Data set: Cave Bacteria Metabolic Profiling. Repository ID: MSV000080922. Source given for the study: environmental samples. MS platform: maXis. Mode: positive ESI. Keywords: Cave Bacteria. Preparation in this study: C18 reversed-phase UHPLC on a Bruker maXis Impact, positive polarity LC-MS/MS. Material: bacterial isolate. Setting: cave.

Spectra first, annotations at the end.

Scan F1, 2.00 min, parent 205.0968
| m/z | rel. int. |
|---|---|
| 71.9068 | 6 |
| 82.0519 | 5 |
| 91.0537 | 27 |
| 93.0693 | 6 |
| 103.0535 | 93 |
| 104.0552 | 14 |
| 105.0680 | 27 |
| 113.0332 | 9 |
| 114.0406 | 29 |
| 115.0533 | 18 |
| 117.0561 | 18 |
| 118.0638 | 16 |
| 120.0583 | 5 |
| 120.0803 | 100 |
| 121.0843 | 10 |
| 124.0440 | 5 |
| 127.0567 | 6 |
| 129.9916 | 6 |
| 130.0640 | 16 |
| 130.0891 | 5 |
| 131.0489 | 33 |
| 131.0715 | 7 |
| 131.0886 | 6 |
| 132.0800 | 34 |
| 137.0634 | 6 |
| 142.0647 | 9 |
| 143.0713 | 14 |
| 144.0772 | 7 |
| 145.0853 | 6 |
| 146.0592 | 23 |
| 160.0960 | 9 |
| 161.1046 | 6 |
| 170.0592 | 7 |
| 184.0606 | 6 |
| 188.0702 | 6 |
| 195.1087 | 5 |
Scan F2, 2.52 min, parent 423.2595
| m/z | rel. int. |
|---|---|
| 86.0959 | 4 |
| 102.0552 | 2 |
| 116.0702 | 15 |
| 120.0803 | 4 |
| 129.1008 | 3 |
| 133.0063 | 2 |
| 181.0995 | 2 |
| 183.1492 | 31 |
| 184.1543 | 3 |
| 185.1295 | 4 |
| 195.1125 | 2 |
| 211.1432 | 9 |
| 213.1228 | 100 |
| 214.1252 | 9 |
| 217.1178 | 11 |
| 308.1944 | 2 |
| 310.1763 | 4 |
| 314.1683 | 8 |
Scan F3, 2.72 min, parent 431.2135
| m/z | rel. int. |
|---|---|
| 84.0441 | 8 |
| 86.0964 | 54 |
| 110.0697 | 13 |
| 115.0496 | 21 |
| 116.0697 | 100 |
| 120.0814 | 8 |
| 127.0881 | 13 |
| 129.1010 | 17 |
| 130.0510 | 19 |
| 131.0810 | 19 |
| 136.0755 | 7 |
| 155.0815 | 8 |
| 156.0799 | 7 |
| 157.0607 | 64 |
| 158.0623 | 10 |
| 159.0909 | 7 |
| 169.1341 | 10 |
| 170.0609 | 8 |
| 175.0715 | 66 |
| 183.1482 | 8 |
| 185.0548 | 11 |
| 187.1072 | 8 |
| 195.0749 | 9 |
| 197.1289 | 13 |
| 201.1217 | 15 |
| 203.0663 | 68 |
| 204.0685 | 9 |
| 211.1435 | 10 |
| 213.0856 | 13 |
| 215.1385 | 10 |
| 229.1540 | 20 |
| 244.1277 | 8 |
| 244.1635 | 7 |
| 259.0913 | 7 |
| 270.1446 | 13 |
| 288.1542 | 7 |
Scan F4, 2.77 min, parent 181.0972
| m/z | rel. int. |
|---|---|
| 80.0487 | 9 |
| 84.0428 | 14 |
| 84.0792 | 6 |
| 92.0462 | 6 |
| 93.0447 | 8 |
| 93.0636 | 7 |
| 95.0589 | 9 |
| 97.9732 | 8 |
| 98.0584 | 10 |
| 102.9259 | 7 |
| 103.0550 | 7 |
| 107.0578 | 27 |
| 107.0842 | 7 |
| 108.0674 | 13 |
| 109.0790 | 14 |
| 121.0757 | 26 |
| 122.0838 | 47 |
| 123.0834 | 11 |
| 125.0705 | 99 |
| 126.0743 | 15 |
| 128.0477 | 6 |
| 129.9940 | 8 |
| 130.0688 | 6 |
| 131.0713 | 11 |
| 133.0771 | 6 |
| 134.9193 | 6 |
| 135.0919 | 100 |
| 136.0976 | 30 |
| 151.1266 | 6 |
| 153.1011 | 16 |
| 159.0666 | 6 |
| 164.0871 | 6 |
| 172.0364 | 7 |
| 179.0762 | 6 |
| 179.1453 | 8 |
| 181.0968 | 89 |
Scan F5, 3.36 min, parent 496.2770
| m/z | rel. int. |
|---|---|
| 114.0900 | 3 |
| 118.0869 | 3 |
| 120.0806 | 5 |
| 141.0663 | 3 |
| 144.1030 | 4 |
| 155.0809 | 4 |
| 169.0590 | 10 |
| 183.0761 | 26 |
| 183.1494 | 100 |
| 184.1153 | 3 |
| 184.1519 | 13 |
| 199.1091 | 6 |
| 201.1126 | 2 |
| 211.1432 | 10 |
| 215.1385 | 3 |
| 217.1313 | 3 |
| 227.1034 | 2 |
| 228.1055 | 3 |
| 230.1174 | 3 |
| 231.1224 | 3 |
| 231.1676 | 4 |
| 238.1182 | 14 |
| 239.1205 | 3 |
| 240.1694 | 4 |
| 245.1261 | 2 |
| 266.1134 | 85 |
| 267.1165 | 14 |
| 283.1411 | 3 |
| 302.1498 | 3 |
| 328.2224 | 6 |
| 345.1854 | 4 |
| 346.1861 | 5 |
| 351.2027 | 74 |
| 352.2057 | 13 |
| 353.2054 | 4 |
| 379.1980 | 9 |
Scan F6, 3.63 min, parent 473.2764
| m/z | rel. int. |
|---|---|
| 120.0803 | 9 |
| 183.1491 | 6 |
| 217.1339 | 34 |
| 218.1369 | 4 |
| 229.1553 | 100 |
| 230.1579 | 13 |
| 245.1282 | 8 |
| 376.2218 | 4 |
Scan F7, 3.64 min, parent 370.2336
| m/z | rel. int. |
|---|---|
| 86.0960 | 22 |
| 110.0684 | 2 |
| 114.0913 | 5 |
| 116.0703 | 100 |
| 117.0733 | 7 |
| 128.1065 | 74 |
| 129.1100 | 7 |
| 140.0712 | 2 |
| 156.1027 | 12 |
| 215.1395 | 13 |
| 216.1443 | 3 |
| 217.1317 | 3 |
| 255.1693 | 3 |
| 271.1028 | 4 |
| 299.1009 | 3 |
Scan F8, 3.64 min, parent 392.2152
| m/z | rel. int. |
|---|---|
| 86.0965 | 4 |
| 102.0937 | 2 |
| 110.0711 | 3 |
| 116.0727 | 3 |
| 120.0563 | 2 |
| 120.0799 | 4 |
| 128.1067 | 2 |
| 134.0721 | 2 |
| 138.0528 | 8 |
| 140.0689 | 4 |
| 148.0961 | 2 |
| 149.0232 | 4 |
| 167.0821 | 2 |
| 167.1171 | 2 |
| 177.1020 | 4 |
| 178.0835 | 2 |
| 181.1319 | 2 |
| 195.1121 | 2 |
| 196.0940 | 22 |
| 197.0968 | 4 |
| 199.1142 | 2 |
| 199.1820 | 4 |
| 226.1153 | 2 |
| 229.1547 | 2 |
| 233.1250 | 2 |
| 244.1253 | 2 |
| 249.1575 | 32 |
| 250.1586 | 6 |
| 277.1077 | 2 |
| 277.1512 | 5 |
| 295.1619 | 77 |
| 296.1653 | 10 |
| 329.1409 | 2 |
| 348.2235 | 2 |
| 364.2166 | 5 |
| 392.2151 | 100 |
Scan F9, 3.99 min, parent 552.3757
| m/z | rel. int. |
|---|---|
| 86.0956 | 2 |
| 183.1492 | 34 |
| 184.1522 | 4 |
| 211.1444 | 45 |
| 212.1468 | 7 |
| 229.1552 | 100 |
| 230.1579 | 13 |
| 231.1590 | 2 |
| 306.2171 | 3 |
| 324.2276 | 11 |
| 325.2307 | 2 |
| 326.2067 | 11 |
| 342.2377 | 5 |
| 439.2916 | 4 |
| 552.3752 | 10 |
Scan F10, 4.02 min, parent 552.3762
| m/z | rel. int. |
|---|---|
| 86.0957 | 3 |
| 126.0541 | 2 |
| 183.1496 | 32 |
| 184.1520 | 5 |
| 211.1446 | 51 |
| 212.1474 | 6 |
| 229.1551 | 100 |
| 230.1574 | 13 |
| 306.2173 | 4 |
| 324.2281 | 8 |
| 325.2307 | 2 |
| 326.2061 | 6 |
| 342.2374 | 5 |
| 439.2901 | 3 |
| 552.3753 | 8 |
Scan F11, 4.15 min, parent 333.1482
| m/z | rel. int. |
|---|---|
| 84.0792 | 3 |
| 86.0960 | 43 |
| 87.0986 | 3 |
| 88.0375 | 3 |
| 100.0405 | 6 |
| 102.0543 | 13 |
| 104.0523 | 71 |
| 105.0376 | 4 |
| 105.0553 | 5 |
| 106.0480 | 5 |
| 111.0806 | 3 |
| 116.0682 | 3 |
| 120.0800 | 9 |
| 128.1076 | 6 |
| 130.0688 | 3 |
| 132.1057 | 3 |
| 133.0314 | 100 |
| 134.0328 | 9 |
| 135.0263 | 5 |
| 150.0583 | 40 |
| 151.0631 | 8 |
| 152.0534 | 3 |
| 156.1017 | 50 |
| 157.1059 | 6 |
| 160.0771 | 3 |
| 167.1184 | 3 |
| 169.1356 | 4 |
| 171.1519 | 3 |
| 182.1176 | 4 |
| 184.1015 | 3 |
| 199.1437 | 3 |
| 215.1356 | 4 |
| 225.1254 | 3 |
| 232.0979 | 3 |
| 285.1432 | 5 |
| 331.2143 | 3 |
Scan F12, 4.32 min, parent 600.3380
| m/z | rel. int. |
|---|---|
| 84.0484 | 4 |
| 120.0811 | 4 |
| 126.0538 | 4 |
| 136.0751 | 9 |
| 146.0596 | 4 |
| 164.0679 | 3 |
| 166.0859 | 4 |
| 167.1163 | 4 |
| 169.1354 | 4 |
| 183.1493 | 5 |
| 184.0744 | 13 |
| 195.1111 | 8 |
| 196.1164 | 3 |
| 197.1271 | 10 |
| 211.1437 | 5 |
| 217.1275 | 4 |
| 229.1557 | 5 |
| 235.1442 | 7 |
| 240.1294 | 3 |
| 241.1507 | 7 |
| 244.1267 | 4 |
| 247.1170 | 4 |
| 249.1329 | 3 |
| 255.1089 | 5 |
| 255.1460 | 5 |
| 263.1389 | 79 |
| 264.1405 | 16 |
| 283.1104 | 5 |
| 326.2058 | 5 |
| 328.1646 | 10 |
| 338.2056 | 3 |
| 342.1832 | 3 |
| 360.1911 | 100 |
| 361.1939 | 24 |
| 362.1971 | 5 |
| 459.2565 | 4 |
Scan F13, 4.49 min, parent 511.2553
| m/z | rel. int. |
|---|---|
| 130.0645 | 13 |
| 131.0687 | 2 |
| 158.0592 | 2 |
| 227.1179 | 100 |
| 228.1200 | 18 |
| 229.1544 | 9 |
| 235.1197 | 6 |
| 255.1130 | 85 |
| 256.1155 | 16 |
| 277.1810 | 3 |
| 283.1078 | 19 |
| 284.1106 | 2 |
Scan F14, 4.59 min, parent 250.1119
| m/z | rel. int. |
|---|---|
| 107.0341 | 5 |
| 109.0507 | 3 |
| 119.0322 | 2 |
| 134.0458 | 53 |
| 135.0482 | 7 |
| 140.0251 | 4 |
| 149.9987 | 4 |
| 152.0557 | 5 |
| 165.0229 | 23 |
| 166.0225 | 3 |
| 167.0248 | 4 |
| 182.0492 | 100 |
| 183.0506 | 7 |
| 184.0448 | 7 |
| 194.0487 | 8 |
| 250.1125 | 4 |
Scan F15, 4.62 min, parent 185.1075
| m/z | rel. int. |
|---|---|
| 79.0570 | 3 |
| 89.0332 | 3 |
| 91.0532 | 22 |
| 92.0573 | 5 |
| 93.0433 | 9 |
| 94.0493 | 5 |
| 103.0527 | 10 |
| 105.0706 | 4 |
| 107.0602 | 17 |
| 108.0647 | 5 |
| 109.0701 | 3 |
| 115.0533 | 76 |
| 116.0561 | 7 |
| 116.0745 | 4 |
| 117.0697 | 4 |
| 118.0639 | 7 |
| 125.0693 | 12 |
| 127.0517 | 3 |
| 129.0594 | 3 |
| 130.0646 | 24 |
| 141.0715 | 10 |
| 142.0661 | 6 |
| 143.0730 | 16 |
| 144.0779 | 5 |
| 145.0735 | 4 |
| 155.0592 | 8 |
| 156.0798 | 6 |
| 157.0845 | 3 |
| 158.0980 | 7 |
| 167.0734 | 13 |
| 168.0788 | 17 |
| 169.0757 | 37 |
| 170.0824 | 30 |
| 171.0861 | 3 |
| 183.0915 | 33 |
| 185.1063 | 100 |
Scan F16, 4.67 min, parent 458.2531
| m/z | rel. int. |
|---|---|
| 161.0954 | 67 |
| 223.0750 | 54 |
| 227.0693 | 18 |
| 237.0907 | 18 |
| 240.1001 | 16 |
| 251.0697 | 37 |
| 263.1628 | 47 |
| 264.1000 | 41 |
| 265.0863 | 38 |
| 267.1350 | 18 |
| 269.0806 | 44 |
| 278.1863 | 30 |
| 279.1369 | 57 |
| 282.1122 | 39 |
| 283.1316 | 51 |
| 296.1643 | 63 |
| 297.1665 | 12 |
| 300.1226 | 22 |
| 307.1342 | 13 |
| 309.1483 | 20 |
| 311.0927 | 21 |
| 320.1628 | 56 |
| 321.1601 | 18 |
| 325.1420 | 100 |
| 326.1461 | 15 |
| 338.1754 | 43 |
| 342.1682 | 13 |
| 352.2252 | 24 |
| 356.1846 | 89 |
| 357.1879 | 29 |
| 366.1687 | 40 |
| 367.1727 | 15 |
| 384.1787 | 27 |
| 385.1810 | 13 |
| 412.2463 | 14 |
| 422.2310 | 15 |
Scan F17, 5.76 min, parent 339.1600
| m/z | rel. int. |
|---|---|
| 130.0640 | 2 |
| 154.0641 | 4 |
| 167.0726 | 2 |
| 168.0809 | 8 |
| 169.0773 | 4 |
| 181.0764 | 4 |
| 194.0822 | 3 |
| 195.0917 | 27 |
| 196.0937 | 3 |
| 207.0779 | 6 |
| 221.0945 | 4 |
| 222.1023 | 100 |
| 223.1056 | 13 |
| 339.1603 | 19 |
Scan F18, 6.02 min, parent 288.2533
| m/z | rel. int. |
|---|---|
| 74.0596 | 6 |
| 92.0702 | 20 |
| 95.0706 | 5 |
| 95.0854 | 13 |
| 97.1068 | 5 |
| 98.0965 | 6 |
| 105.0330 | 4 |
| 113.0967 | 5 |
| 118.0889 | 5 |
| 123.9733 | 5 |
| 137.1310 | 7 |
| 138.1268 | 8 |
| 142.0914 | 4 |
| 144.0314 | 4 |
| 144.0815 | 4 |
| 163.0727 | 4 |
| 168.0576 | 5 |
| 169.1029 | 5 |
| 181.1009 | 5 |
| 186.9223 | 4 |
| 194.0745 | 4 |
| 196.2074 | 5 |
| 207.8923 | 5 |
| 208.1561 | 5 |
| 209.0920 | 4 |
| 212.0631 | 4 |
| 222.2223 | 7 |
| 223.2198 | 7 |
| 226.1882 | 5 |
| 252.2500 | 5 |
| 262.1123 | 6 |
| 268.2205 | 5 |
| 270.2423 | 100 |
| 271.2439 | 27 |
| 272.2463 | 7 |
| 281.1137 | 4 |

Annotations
F1 (205.0968): The ion is C11H13N2O2+. Class: Carboxylic acids and derivatives.
Peak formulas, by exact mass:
- 188.0702 C11H10NO2+ (NH3 lost)
- 170.0592 C11H8NO+ (H2O + NH3 lost)
- 146.0592 C9H8NO+ (C2H5NO lost)
- 142.0647 C10H8N+ (CH5NO2 lost)
- 132.0800 C9H10N+ (C2H3NO2 lost)
- 131.0489 C9H7O+ (C2H6N2O lost)
- 130.0640 C9H8N+ (C2H5NO2 lost)
- 120.0803 C8H10N+ (C3H3NO2 lost)
- 118.0638 C8H8N+ (C3H5NO2 lost)
- 115.0533 C9H7+ (C2H6N2O2 lost)
- 113.0332 C4H5N2O2+ (C7H8 lost)
- 103.0535 C8H7+
- 93.0693 C7H9+
- 91.0537 C7H7+
F2 (423.2595): Likely formula C21H34N4O5 ([M+H]+, ion C21H35N4O5+).
Candidates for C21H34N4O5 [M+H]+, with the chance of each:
- CCC(C)C(NC(=O)C1CCCN1)C(=O)N1CCCC1C(=O)N1CCCC1C(=O)O (in silico) 0.08
- CC(C)CC(NC(=O)C1CCCN1)C(=O)N1CCCC1C(=O)N1CCCC1C(=O)O (in silico) 0.04
- none of these 0.88
Peak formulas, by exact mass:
- 314.1683 C14H24N3O5+
- 217.1178 C9H17N2O4+
- 213.1228 C10H17N2O3+
- 211.1432 C11H19N2O2+
- 185.1295 C9H17N2O2+
- 183.1492 C10H19N2O+
- 116.0702 C5H10NO2+
- 86.0959 C5H12N+
F3 (431.2135): Likely formula C18H30N4O8 ([M+H]+, ion C18H31N4O8+).
Peak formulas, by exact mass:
- 288.1542 C12H22N3O5+
- 270.1446 C12H20N3O4+
- 244.1635 C11H22N3O3+
- 244.1277 C10H18N3O4+
- 229.1540 C11H21N2O3+
- 215.1385 C10H19N2O3+
- 211.1435 C11H19N2O2+
- 203.0663 C7H11N2O5+
- 201.1217 C9H17N2O3+
- 197.1289 C10H17N2O2+
- 195.0749 C9H11N2O3+
- 187.1072 C8H15N2O3+
- 185.0548 C7H9N2O4+
- 183.1482 C10H19N2O+
- 175.0715 C6H11N2O4+
- 170.0609 C11H8NO+
- 169.1341 C9H17N2O+
- 159.0909 C10H11N2+
- 157.0607 C6H9N2O3+
- 156.0799 C11H10N+
- 155.0815 C7H11N2O2+
- 136.0755 C8H10NO+
- 131.0810 C5H11N2O2+
- 130.0510 C5H8NO3+
- 129.1010 C6H13N2O+
- 127.0881 C6H11N2O+
- 120.0814 C8H10N+
- 116.0697 C5H10NO2+
- 115.0496 C4H7N2O2+
- 110.0697 C5H8N3+
- 86.0964 C5H12N+
- 84.0441 C4H6NO+
F4 (181.0972): The ion is C9H13N2O2+.
Peak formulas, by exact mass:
- 181.0968 precursor
- 153.1011 C8H13N2O+ (CO lost)
- 135.0919 C8H11N2+ (CH2O2 lost)
- 133.0771 C8H9N2+ (CH4O2 lost)
- 128.0477 C9H6N+ (2 H2O + NH3 lost)
- 125.0705 C6H9N2O+ (C3H4O lost)
- 121.0757 C7H9N2+ (C2H4O2 lost)
- 107.0842 C8H11+ (CH2N2O2 lost)
- 103.0550 C8H7+ (CH6N2O2 lost)
- 98.0584 C5H8NO+ (C4H5NO lost)
- 95.0589 C5H7N2+ (C4H6O2 lost)
- 93.0447 C5H5N2+ (C4H8O2 lost)
- 84.0792 C5H10N+ (C4H3NO2 lost)
- 84.0428 C4H6NO+ (C5H7NO lost)
- 80.0487 C5H6N+
F5 (496.2770): Likely formula C23H37N5O7 ([M+H]+, ion C23H38N5O7+). Class: Polypeptides.
Candidates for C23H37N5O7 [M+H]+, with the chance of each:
- CCC(C)C(NC(=O)C1CCCN1C(=O)CNC(=O)C1CCC(=O)N1)C(=O)NC(C(=O)O)C(C)C (in silico) 0.15
- CC(C)CC(NC(=O)C1CCCN1C(=O)CNC(=O)C1CCC(=O)N1)C(=O)NC(C(=O)O)C(C)C (in silico) 0.04
- none of these 0.81
Peak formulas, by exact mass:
- 379.1980 C18H27N4O5+
- 351.2027 C17H27N4O4+
- 266.1134 C12H16N3O4+
- 238.1182 C11H16N3O3+
- 211.1432 C11H19N2O2+
- 199.1091 C9H15N2O3+
- 183.1494 C10H19N2O+
- 183.0761 C8H11N2O3+
- 155.0809 C7H11N2O2+
- 120.0806 C8H10N+
F6 (473.2764): Likely formula C25H36N4O5 ([M+H]+, ion C25H37N4O5+).
Candidates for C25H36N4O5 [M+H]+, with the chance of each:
- CCC(C)C(NC(=O)C1CCCN1C(=O)C(Cc1ccccc1)NC(=O)C1CCCN1)C(=O)O (in silico) 0.19
- CC(C)CC(NC(=O)C1CCCN1C(=O)C(Cc1ccccc1)NC(=O)C1CCCN1)C(=O)O (in silico) 0.03
- none of these 0.78
Peak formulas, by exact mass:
- 245.1282 C14H17N2O2+
- 229.1553 C11H21N2O3+
- 217.1339 C13H17N2O+
- 183.1491 C10H19N2O+
- 120.0803 C8H10N+
F7 (370.2336): Likely formula C18H31N3O5 ([M+H]+, ion C18H32N3O5+).
Peak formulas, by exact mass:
- 215.1395 C10H19N2O3+
- 156.1027 C8H14NO2+
- 128.1065 C7H14NO+
- 116.0703 C5H10NO2+
- 114.0913 C6H12NO+
- 86.0960 C5H12N+
F8 (392.2152): Likely formula C18H31N3O5 ([M+Na]+, ion C18H31N3NaO5+). Class: Carboxylic acids and derivatives.
Peak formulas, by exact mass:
- 392.2151 precursor
- 364.2166 C17H31N3NaO4+ (CO lost)
- 295.1619 C13H24N2NaO4+ (C5H7NO lost)
- 277.1512 C13H22N2NaO3+
- 199.1820 C11H23N2O+
- 149.0232 C8H5O3+
- 86.0965 C5H12N+
F9 (552.3757): Likely formula C28H49N5O6 ([M+H]+, ion C28H50N5O6+).
Candidates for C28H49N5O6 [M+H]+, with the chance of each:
- CC(C)CC(N)C(=O)N1CCCC1C(=O)NC(CC(C)C)C(=O)N1CCCC1C(=O)NC(CC(C)C)C(=O)O 0.33
- CCC(C)C(N)C(=O)N1CCCC1C(=O)NC(C(=O)N1CCCC1C(=O)NC(C(=O)O)C(C)CC)C(C)CC (in silico) 0.10
- none of these 0.57
Peak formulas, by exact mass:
- 552.3752 precursor
- 229.1552 C11H21N2O3+
- 211.1444 C11H19N2O2+
- 183.1492 C10H19N2O+
F10 (552.3762): Likely formula C28H49N5O6 ([M+H]+, ion C28H50N5O6+).
Candidates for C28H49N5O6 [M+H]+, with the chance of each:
- CC(C)CC(N)C(=O)N1CCCC1C(=O)NC(CC(C)C)C(=O)N1CCCC1C(=O)NC(CC(C)C)C(=O)O 0.33
- CCC(C)C(N)C(=O)N1CCCC1C(=O)NC(C(=O)N1CCCC1C(=O)NC(C(=O)O)C(C)CC)C(C)CC (in silico) 0.10
- none of these 0.57
Peak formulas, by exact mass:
- 552.3753 precursor
- 229.1551 C11H21N2O3+
- 211.1446 C11H19N2O2+
- 183.1496 C10H19N2O+
F11 (333.1482): Likely formula C14H24N2O5S ([M+H]+, ion C14H25N2O5S+). Class: Carboxylic acids and derivatives.
Peak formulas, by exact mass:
- 285.1432 C13H21N2O5+ (CH4S lost)
- 156.1017 C8H14NO2+
- 150.0583 C5H12NO2S+
- 135.0263 C8H7S+
- 133.0314 C5H9O2S+
- 128.1076 C7H14NO+
- 120.0800 C8H10N+
- 104.0523 C4H10NS+
- 102.0543 C4H8NO2+
- 100.0405 C4H6NO2+
- 86.0960 C5H12N+
F12 (600.3380): Likely formula C31H45N5O7 ([M+H]+, ion C31H46N5O7+). Class: Polypeptides.
Peak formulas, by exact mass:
- 263.1389 C14H19N2O3+
- 255.1089 C10H15N4O4+
- 241.1507 C7H21N4O5+
- 235.1442 C13H19N2O2+
- 229.1557 C11H21N2O3+
- 211.1437 C11H19N2O2+
- 183.1493 C10H19N2O+
- 169.1354 C9H17N2O+
- 136.0751 C8H10NO+
F13 (511.2553): Likely formula C27H34N4O6 ([M+H]+, ion C27H35N4O6+).
Peak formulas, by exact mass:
- 283.1078 C16H15N2O3+
- 255.1130 C15H15N2O2+
- 229.1544 C11H21N2O3+
- 227.1179 C14H15N2O+
- 130.0645 C9H8N+
F14 (250.1119): Likely formula C11H15N5S ([M+H]+, ion C11H16N5S+). Class: Imidazopyrimidines.
Candidates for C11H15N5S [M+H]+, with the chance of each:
- N-(3-methylbut-2-enyl)-2-methylsulfanyl-7H-purin-6-amine, CSc1nc(NCC=C(C)C)c2[nH]cnc2n1 0.34
- none of these 0.66
Peak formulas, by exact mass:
- 250.1125 precursor
- 194.0487 C7H8N5S+ (C4H8 lost)
- 182.0492 C6H8N5S+ (C5H8 lost)
- 165.0229 C6H5N4S+ (C5H11N lost)
- 134.0458 C5H4N5+
- 107.0341 C4H3N4+
F15 (185.1075): Likely formula C12H12N2 ([M+H]+, ion C12H13N2+).
Candidates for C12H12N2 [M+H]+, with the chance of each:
- 2-benzyl-5-methylpyrazine, Cc1cnc(Cc2ccccc2)cn1 0.20
- 2-benzyl-3-methylpyrazine, Cc1nccnc1Cc1ccccc1 0.16
- 2-benzyl-6-methylpyrazine, Cc1cncc(Cc2ccccc2)n1 0.03
- none of these 0.61
Peak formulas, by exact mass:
- 185.1063 precursor
- 169.0757 C11H9N2+ (CH4 lost)
- 158.0980 C11H12N+ (HCN lost)
- 156.0798 C11H10N+ (CH3N lost)
- 155.0592 C10H7N2+ (C2H6 lost)
- 142.0661 C10H8N+ (C2H5N lost)
- 141.0715 C11H9+ (CH4N2 lost)
- 130.0646 C9H8N+ (C3H5N lost)
- 118.0639 C8H8N+ (C4H5N lost)
- 117.0697 C9H9+ (C3H4N2 lost)
- 115.0533 C9H7+ (C3H6N2 lost)
- 107.0602 C6H7N2+ (C6H6 lost)
- 105.0706 C8H9+ (C4H4N2 lost)
- 103.0527 C8H7+ (C4H6N2 lost)
- 93.0433 C5H5N2+ (C7H8 lost)
- 91.0532 C7H7+ (C5H6N2 lost)
F16 (458.2531): Likely formula C26H35NO6 ([M+H]+, ion C26H36NO6+).
Peak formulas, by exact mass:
- 422.2310 C26H32NO4+ (2 H2O lost)
- 412.2463 C25H34NO4+ (CH2O2 lost)
- 384.1787 C22H26NO5+ (C4H10O lost)
- 356.1846 C21H26NO4+
- 352.2252 C23H30NO2+
- 342.1682 C20H24NO4+
- 338.1754 C21H24NO3+
- 325.1420 C20H21O4+
- 309.1483 C20H21O3+
- 300.1226 C17H18NO4+
- 296.1643 C19H22NO2+
- 283.1316 C18H19O3+
- 282.1122 C17H16NO3+
- 279.1369 C19H19O2+
- 269.0806 C16H13O4+
- 267.1350 C18H19O2+
- 263.1628 C16H23O3+
- 251.0697 C16H11O3+
- 240.1001 C15H14NO2+
- 237.0907 C16H13O2+
- 227.0693 C14H11O3+
- 223.0750 C15H11O2+
- 161.0954 C11H13O+
F17 (339.1600): Likely formula C22H18N4 ([M+H]+, ion C22H19N4+). Class: Indoles and derivatives.
Candidates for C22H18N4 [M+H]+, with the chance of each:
- 2,5-bis(3-indolylmethyl)pyrazine, c1ccc2c(Cc3cnc(Cc4c[nH]c5ccccc45)cn3)c[nH]c2c1 0.45
- none of these 0.55
Peak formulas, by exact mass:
- 339.1603 precursor
- 222.1023 C14H12N3+
- 195.0917 C13H11N2+
- 169.0773 C11H9N2+
- 168.0809 C12H10N+
F18 (288.2533): The ion is C16H34NO3+.
Peak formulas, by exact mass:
- 270.2423 C16H32NO2+ (H2O lost)
- 222.2223 C15H28N+ (CH6O3 lost)
- 196.2074 C13H26N+ (C3H8O3 lost)
- 138.1268 C9H16N+
- 137.1310 C10H17+
- 113.0967 C7H13O+
- 98.0965 C6H12N+
- 95.0854 C7H11+
- 92.0702 C3H10NO2+
- 74.0596 C3H8NO+
